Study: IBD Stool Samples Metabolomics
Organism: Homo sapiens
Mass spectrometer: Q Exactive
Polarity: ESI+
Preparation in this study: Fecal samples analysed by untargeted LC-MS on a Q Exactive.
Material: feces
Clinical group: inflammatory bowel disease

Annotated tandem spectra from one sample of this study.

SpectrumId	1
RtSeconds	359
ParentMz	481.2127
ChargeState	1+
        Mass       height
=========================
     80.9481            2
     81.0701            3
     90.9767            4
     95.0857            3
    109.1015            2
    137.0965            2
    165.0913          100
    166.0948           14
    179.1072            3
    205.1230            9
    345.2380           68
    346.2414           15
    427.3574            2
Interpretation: Unknown.

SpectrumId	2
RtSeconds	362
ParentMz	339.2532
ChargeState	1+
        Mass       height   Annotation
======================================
     71.0859           27     C5H11+
     81.0701           29      C6H9+
     90.9768           19
     95.0856           25     C7H11+
     99.0806           28    C6H11O+
    109.1014           17     C8H13+
    137.0965           16    C9H13O+
    165.1277           79   C11H17O+
    181.1592           17   C12H21O+
    289.2164           98  C19H29O2+
    290.2194           31
    307.2273           28  C19H31O3+
    321.2427          100  C20H33O3+
    322.2464           26
Interpretation: Ion formula C20H35O4+; adduct and structure open.

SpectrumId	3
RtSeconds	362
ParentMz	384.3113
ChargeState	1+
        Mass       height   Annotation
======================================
     71.0859           12     C5H11+
     81.0701           17      C6H9+
     95.0857           22     C7H11+
     99.0805           12    C6H11O+
    107.0856           14     C8H11+
    137.0964           14    C9H13O+
    165.1276           38   C11H17O+
    261.2216           17
    289.2164           71  C19H29O2+
    290.2200           19
    307.2270           26  C19H31O3+
    321.2426          100  C20H33O3+
    322.2461           28
    345.2377           21
Interpretation: C22H42NO4+; most likely C22H38O4 as [M+NH4]+. No structure assigned.

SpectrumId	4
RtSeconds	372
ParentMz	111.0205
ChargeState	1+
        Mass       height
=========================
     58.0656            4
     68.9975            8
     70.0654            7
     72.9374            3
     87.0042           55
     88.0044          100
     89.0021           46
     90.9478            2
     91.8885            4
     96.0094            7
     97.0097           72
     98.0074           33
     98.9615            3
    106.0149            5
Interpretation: Unknown.

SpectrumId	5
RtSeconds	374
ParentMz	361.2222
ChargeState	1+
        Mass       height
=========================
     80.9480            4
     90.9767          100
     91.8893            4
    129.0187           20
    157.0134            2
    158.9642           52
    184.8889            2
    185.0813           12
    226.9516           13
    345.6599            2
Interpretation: No confident match or formula.

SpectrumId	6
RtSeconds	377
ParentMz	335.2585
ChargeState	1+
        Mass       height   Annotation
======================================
     80.9480            9
     81.0701           13      C6H9+
     89.0599           21
     90.9767           13
     91.8891           11
     95.0858           12     C7H11+
     97.0648            9     C6H9O+
    109.1013           16     C8H13+
    151.0967           23
    151.1120           59   C10H15O+
    158.9642            8
    200.8634           16
    303.2326            8  C20H31O2+
    335.2582          100 C21H35O3+ (precursor)
Interpretation: Ion formula C21H35O3+; adduct and structure open.

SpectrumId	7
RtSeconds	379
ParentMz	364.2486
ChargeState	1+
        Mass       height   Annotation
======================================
     57.0704            8      C4H9+
     71.0858            6     C5H11+
     80.9481            8
     81.0701            5      C6H9+
     90.9766            8
     91.8893            6
     95.0856            9     C7H11+
    108.0446            6    C6H6NO+
    110.0602            6    C6H8NO+
    136.0397           66   C7H6NO2+
    137.0430            7
    154.0501           13   C7H8NO3+
    346.2379           10 C21H32NO3+
    364.2485          100 C21H34NO4+ (precursor)
Interpretation: Ion formula C21H34NO4+; adduct and structure open. Class: Benzene and substituted derivatives.

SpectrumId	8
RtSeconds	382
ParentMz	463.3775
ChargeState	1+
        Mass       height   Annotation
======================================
     81.0702            5      C6H9+
     90.9767           10
     91.0574            4
     95.0855            5     C7H11+
    109.1014            5     C8H13+
    149.0964           37   C10H13O+
    165.0913          100  C10H13O2+
    166.0947           11
    203.1076            7  C13H15O2+
    204.1106            5
    223.0640            7
    225.0430            5
    299.0621           12
    445.3637            5
Interpretation: C29H51O4+; most likely C29H50O4 as [M+H]+. No structure assigned. Class: Prenol lipids.
Possible structures for C29H50O4 [M+H]+ (probability): Cc1c(C)c2c(c(C)c1O)CCC(C)(CCCC(C)CCCC(C)(O)CCCC(C)(C)O)O2 (0.30) | Cc1c(C)c2c(c(C)c1O)CCC(C)(CCCC(C)CC(O)CC(C)CCCC(C)(C)O)O2 (0.08) | Cc1c(C)c2c(c(C)c1O)CC(OO)C(C)(CCCC(C)CCCC(C)CCCC(C)C)O2 (0.04) | not listed (0.58)
